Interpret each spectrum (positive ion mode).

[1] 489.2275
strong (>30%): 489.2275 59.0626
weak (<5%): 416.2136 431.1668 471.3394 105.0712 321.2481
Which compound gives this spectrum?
No annotation. tR 1.4 min.

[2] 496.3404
strong (>30%): 496.3389 [precursor] 184.0728 [C5H15NO4P+] 478.3289 [C24H49NO6P+]
medium (5-30%): 104.1075 [C5H14NO+] 313.2737 [C19H37O3+] 125.0002 [C2H6O4P+] 86.0977
weak (<5%): 494.7603 258.1104 [C8H21NO6P+] 419.2556 [C21H40O6P+]
Identity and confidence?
LPC 16:0, C24H50NO7P, [M+H]+; lysophosphatidylcholine by its class-specific fragments. Branching and the place of the chain on the backbone are not determined. tR 1.5 min.

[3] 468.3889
strong (>30%): 468.3895 [precursor] 283.1753 [C12H27O7+]
medium (5-30%): 451.3631 [C24H51O7+] 133.0860 89.0607 177.1120
Which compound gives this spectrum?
C24H54NO7+; most likely C24H50O7 as [M+NH4]+. No structure assigned. Likely class: Organooxygen compounds. Estimated probability 0.98. tR 1.7 min.
Possible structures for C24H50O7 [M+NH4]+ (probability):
- Hexaethylene glycol monododecyl ether, CCCCCCCCCCCCOCCOCCOCCOCCOCCOCCO: 45%
- CCCCCCCCCCC(C)OCCOCCOCCOCCOCCOCCO (in silico): 4%
- CCCCCCCC(CCCC)OCCOCCOCCOCCOCCOCCO: 3%
- none of these: 48%

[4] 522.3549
strong (>30%): 522.3535 [precursor] 184.0730 [C5H15NO4P+]
medium (5-30%): 504.3439 [C26H51NO6P+] 104.1075 [C5H14NO+]
weak (<5%): 339.2894 [C21H39O3+] 124.9997 [C2H6O4P+] 86.0974 [C5H12N+] 520.6941
Annotation?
Fragments are those of a lysophosphatidylcholine. Mass fits LPC 18:1, C26H52NO7P, as [M+H]+. Double-bond position and branching are not determined. tR 1.8 min.

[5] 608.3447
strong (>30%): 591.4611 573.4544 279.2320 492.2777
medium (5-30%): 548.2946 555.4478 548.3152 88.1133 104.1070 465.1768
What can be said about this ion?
Unknown. tR 1.8 min.

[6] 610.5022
strong (>30%): 575.4655 [C36H63O5+] 593.4792 [C36H65O6+] 557.4589 [C36H61O4+] 610.5029 [precursor]
medium (5-30%): 511.3547 279.2314 [C18H31O2+] 523.3636 389.3428 [C26H45O2+] 510.3539 403.3575 [C27H47O2+]
What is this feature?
C36H68NO6+; most likely C36H64O6 as [M+NH4]+. No structure assigned. Estimated probability 0.97. tR 1.8 min.

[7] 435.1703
strong (>30%): 435.1696 [precursor] 229.0020 [C5H11O6P2+]
medium (5-30%): 183.0410 165.0312 [C5H10O4P+] 379.1078 [C15H25O7P2+] 117.0106 147.0199 [C5H8O3P+]
weak (<5%): 159.0196 417.1571 [C19H31O6P2+] 135.0222
Identity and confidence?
C19H33O7P2+; most likely C19H32O7P2 as [M+H]+. No structure assigned. Likely class: Benzene and substituted derivatives. Estimated probability 0.94. tR 1.9 min.
Possible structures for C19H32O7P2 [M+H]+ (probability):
- CC(C)(C)c1ccc(OP2OCC(CO)(COP(O)O)CO2)c(C(C)(C)C)c1 (in silico): 20%
- none of these: 80%

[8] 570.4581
strong (>30%): 570.4568 [precursor] 371.2280 [C16H35O9+]
medium (5-30%): 133.0861 [C6H13O3+] 553.4280 177.1118 [C8H17O4+] 89.0611 512.3577
weak (<5%): 327.2004 [C14H31O8+] 221.1368
What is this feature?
C29H64NO9+; most likely C29H60O9 as [M+NH4]+. No structure assigned. Likely class: Organooxygen compounds. Estimated probability 0.96. tR 1.9 min.
Possible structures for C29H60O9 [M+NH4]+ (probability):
- CCCCCCCCCCCC(C)OCCOCCOCCOCCOCCOCCOCCOCCO: 23%
- CCCCCCCCCCCCCOCCOCCOCCOCCOCCOCCOCCOCCO: 6%
- CCCCCCC(CCCCCC)OCCOCCOCCOCCOCCOCCOCCOCCO (in silico): 3%
- none of these: 68%

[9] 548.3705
strong (>30%): 548.3653 [precursor] 531.2752
medium (5-30%): 489.2390 184.0729 [C5H15NO4P+] 119.0854 [C9H11+] 503.2554 530.3570 104.1072 [C5H14NO+] 447.1921 397.1990
Annotation?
lysophosphatidylcholine; LPC 20:2; C28H54NO7P; [M+H]+. Double-bond position and branching are not determined. tR 1.9 min.

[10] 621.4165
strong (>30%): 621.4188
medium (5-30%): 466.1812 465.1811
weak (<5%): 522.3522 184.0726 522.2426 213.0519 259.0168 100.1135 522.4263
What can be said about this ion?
Unknown. tR 1.9 min.

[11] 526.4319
strong (>30%): 526.4305 [precursor] 327.2015 [C14H31O8+]
medium (5-30%): 133.0859 509.4050 [C27H57O8+] 177.1118 89.0608 509.1845
weak (<5%): 453.1220 283.1753 [C12H27O7+]
Annotation?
C27H60NO8+; most likely C27H56O8 as [M+NH4]+. No structure assigned. Likely class: Organooxygen compounds. Estimated probability 0.92. tR 2.0 min.

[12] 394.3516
strong (>30%): 195.1225 [C8H19O5+] 377.3269 [C21H45O5+] 394.3537 [precursor]
medium (5-30%): 133.0855 89.0609 177.1111
Identity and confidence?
C21H48NO5+; most likely C21H44O5 as [M+NH4]+. No structure assigned. Likely class: Organooxygen compounds. Estimated probability 0.95. tR 2.1 min.
Possible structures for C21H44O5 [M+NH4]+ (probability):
- 2-[2-[2-(2-tridecoxyethoxy)ethoxy]ethoxy]ethanol, CCCCCCCCCCCCCOCCOCCOCCOCCO: 26%
- 2-[2-[2-[2-(11-methyldodecoxy)ethoxy]ethoxy]ethoxy]ethanol, CC(C)CCCCCCCCCCOCCOCCOCCOCCO: 3%
- none of these: 71%

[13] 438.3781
strong (>30%): 239.1491 [C10H23O6+] 438.3795 [precursor] 421.3523 [C23H49O6+]
medium (5-30%): 133.0859 89.0608 177.1122
Which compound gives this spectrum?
C23H52NO6+; most likely C23H48O6 as [M+NH4]+. No structure assigned. Likely class: Organooxygen compounds. Estimated probability 0.98. tR 2.2 min.
Possible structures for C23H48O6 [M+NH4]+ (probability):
- 2-[2-[2-[2-(2-tridecoxyethoxy)ethoxy]ethoxy]ethoxy]ethanol, CCCCCCCCCCCCCOCCOCCOCCOCCOCCO: 20%
- CCCCCCCCCCCC(C)OCCOCCOCCOCCOCCO (in silico): 8%
- CC(C)CC(C)CCCC(C)CCOCCOCCOCCOCCOCCO: 3%
- none of these: 69%

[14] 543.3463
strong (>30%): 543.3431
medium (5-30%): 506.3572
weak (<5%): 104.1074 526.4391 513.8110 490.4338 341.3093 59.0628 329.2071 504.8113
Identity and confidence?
Not annotated. tR 2.3 min.

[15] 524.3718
strong (>30%): 524.3702 [precursor] 506.3604 [C26H53NO6P+] 184.0727 [C5H15NO4P+]
medium (5-30%): 104.1073 [C5H14NO+] 341.3055 [C21H41O3+] 124.9999 [C2H6O4P+]
weak (<5%): 522.7034 447.2873 [C23H44O6P+] 258.1101 [C8H21NO6P+] 86.0976
What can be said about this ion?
Level 3: LPC 18:0 | C26H54NO7P | [M+H]+. The spectrum gives chain length, not branching or attachment site. tR 2.4 min.

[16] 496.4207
strong (>30%): 496.4227 [precursor] 283.1765 [C12H27O7+]
medium (5-30%): 479.3964 [C26H55O7+] 133.0862 89.0607 177.1120
Best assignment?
C26H58NO7+; most likely C26H54O7 as [M+NH4]+. No structure assigned. Likely class: Organooxygen compounds. Estimated probability 0.99. tR 2.4 min.
Possible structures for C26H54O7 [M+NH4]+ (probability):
- 3,6,9,12,15,18-Hexaoxadotriacontan-1-ol, CCCCCCCCCCCCCCOCCOCCOCCOCCOCCOCCO: 30%
- CCCCCCCCCCCCC(C)OCCOCCOCCOCCOCCOCCO (in silico): 7%
- none of these: 63%

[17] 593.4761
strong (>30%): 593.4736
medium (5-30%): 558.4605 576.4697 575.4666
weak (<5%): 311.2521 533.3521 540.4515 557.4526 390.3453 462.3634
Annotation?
No confident match or formula. tR 2.4 min.

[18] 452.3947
strong (>30%): 239.1492 [C10H23O6+] 452.3955 [precursor] 435.3686 [C24H51O6+]
medium (5-30%): 133.0860 89.0608 177.1122
Identity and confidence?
C24H54NO6+; most likely C24H50O6 as [M+NH4]+. No structure assigned. Likely class: Organooxygen compounds. Estimated probability 0.98. tR 2.5 min.
Possible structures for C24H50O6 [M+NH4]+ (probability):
- CCCCCCCCCCCCCCOCCOCCOCCOCCOCCO: 43%
- CCCCCCCCCCCCC(C)OCCOCCOCCOCCOCCO (in silico): 5%
- none of these: 52%

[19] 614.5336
strong (>30%): 281.2480 [C18H33O2+] 317.2694 [C18H37O4+] 614.5339 [precursor] 597.5117 [C36H69O6+] 579.4995 [C36H67O5+]
medium (5-30%): 299.2597 [C18H35O3+] 263.2388 561.4888 [C36H65O4+] 245.2258 [C18H29+]
Which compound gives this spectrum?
C36H72NO6+; most likely C36H68O6 as [M+NH4]+. No structure assigned. Estimated probability 0.91. tR 2.8 min.

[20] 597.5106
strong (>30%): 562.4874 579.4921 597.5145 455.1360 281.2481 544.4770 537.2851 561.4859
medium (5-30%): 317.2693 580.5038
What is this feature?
Unassigned. tR 2.9 min.

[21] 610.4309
strong (>30%): 610.4315 [precursor] 417.3727 [C28H49O2+] 151.0749 [C9H11O2+]
medium (5-30%): 557.3826 [C34H53O6+] 482.3743 [C32H50O3+•] 441.3741 [C30H49O2+] 593.4047 [C34H57O8+]
What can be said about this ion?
C34H60NO8+; most likely C34H56O8 as [M+NH4]+. No structure assigned. Likely class: Prenol lipids. Estimated probability 1.00. tR 3.0 min.
Possible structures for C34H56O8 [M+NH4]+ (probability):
- Cc1c(OC2OC(C(=O)O)C(O)C(O)C2O)cc2c(c1C)OC(C)(CCCC(C)CCCC(C)CCCC(C)C)CC2 (in silico): 19%
- none of these: 81%

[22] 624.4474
strong (>30%): 431.3873 [C29H51O2+] 624.4462 [precursor] 165.0904 [C10H13O2+]
medium (5-30%): 607.4172
What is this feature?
C35H62NO8+; most likely C35H58O8 as [M+NH4]+. No structure assigned. Likely class: Prenol lipids. Estimated probability 1.00. tR 3.2 min.
Possible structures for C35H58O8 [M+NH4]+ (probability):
- Cc1c(C)c2c(c(C)c1OC1OC(C(=O)O)C(O)C(O)C1O)CCC(C)(CCCC(C)CCCC(C)CCCC(C)C)O2 (in silico): 23%
- none of these: 77%

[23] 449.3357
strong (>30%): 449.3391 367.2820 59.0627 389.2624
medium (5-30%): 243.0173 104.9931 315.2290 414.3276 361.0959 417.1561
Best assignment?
Not annotated. tR 3.2 min.

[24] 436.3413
strong (>30%): 436.3427 [precursor] 391.2850 [C24H39O4+] 149.0230 [C8H5O3+]
medium (5-30%): 279.1601 [C16H23O4+] 167.0339 [C8H7O4+]
weak (<5%): 113.1327 [C8H17+] 261.1503
What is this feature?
C26H46NO4+; most likely C26H42O4 as [M+NH4]+. No structure assigned. Likely class: Benzene and substituted derivatives. Estimated probability 0.94. tR 3.4 min.

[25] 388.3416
strong (>30%): 371.3161 [C22H43O4+] 129.0548 [C6H9O3+]
medium (5-30%): 259.1904 [C14H27O4+] 147.0646 [C6H11O4+] 111.0448 [C6H7O2+] 388.3425 [precursor] 241.1801 101.0600 [C5H9O2+] 371.2303
Best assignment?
The ion is C22H46NO4+. Likely class: Fatty Acyls. Estimated probability 1.00. tR 3.5 min.

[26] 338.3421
strong (>30%): 338.3421 [precursor]
medium (5-30%): 321.3157 [C22H41O+] 303.3053 [C22H39+]
weak (<5%): 135.1170 [C10H15+] 83.0870 69.0718 97.1012 [C7H13+] 149.1326 [C11H17+] 121.1013 [C9H13+] 57.0723
Which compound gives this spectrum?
The ion is C22H44NO+. Likely class: Fatty Acyls. Estimated probability 1.00. tR 4.5 min.

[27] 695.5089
strong (>30%): 695.5074 [precursor]
medium (5-30%): 636.4366 [C34H64NNaO6P+] 512.4438 580.5403
Best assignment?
Lipid SM 32:2;O2 (C37H73N2O6P, [M+Na]+); chains and positions are not fixed. Estimated probability 0.96. tR 4.5 min.

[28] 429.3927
strong (>30%): 411.3846 [C26H51O3+] 109.1010 [C8H13+] 393.3722 [C26H49O2+]
medium (5-30%): 429.3904 [precursor] 127.1106 67.0556 412.3931 165.0911
weak (<5%): 267.2701
Annotation?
C26H53O4+; most likely C26H52O4 as [M+H]+. No structure assigned. Likely class: Fatty Acyls. Estimated probability 1.00. tR 4.6 min.

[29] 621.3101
strong (>30%): 621.3091 [precursor] 509.1854 [C25H35O7P2+] 565.2479 [C29H43O7P2+]
medium (5-30%): 453.1236 [C21H27O7P2+] 335.1783 279.1156 223.0525 [C11H12O3P+] 271.2067 [C19H27O+] 433.1546 [C19H31O7P2+]
weak (<5%): 215.1438 [C15H19O+]
Annotation?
C33H51O7P2+; most likely C33H50O7P2 as [M+H]+. No structure assigned. Likely class: Benzene and substituted derivatives. Estimated probability 0.95. tR 4.6 min.
Possible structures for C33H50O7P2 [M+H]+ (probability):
- CC(C)(C)c1ccc(OP2OCC3(CO2)COP(=O)(Oc2ccc(C(C)(C)C)cc2C(C)(C)C)OC3)c(C(C)(C)C)c1: 30%
- CC(C)(C)c1ccc(OP2(=O)OCC3(CO2)COP(=O)(c2ccc(C(C)(C)C)cc2C(C)(C)C)OC3)c(C(C)(C)C)c1 (in silico): 4%
- none of these: 66%

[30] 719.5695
strong (>30%): 719.5698 [precursor] 184.0732 [C5H15NO4P+]
medium (5-30%): 465.3447 [C23H50N2O5P+] 701.5577 [C39H78N2O6P+]
What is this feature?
C39H80N2O7P+; most likely C39H79N2O7P as [M+H]+. No structure assigned. Estimated probability 0.92. tR 4.8 min.

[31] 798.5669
strong (>30%): 798.5563 [precursor] 780.5497 [C44H79NO8P+] 391.2845 [C24H39O4+]
medium (5-30%): 184.0723 [C9H12O4+•] 149.0233 [C8H5O3+]
weak (<5%): 279.1586 [C16H23O4+] 167.0347 [C8H7O4+]
Identity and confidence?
C44H81NO9P+; most likely C44H80NO9P as [M+H]+. No structure assigned. Likely class: Glycerophospholipids. Estimated probability 0.90. tR 4.9 min.

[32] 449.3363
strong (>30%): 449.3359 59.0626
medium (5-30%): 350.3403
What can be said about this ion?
Not annotated. tR 4.9 min.

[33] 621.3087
strong (>30%): 621.3110 [precursor]
medium (5-30%): 509.1867 [C25H35O7P2+] 565.2479 [C29H43O7P2+] 453.1234 [C21H27O7P2+] 335.1768
weak (<5%): 279.1142 [C15H20O3P+] 223.0522 [C11H12O3P+] 271.2050 [C19H27O+] 433.1494 215.1416
Best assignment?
C33H51O7P2+; most likely C33H50O7P2 as [M+H]+. No structure assigned. Likely class: Benzene and substituted derivatives. Estimated probability 0.93. tR 5.0 min.
Possible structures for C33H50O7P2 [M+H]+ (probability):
- CC(C)(C)c1ccc(OP2OCC3(CO2)COP(=O)(Oc2ccc(C(C)(C)C)cc2C(C)(C)C)OC3)c(C(C)(C)C)c1: 30%
- CC(C)(C)c1ccc(OP2(=O)OCC3(CO2)COP(=O)(c2ccc(C(C)(C)C)cc2C(C)(C)C)OC3)c(C(C)(C)C)c1 (in silico): 4%
- none of these: 66%

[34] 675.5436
strong (>30%): 675.5399 [precursor] 184.0724 [C5H15NO4P+]
medium (5-30%): 657.5312 [C37H74N2O5P+] 124.9997 [C2H6O4P+]
weak (<5%): 673.3846
Best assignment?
sphingomyelin; SM 32:1;O2; C37H75N2O6P; [M+H]+. Only the total of carbons and double bonds is known. tR 5.0 min.

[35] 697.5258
strong (>30%): 697.5239 [precursor] 638.4518 [C34H66NNaO6P+]
medium (5-30%): 514.4594
Best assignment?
Lipid SM 32:1;O2 (C37H75N2O6P, [M+Na]+); chains and positions are not fixed. Estimated probability 0.96. tR 5.0 min.

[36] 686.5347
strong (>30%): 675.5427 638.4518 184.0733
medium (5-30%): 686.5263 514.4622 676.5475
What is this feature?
Unassigned. tR 5.1 min.

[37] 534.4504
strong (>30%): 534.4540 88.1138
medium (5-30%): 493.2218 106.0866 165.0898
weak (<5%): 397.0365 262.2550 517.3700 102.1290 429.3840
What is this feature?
No annotation. tR 5.3 min.

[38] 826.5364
strong (>30%): 826.5375 [precursor]
medium (5-30%): 643.4656 767.4630 [C43H69NaO8P+]
weak (<5%): 184.0737 768.5439 808.5750 436.3513 808.6020 621.5001 768.5936
Annotation?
C46H78NNaO8P+; most likely C46H78NO8P as [M+Na]+. No structure assigned. Likely class: Glycerophospholipids. Estimated probability 0.97. tR 5.4 min.

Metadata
Sample origin: Homo sapiens
This injection: clinical group: scleroderma with PAH; method: reversed-phase LC-MS, positive mode, QTOF; material: plasma; treatment: rest
Title: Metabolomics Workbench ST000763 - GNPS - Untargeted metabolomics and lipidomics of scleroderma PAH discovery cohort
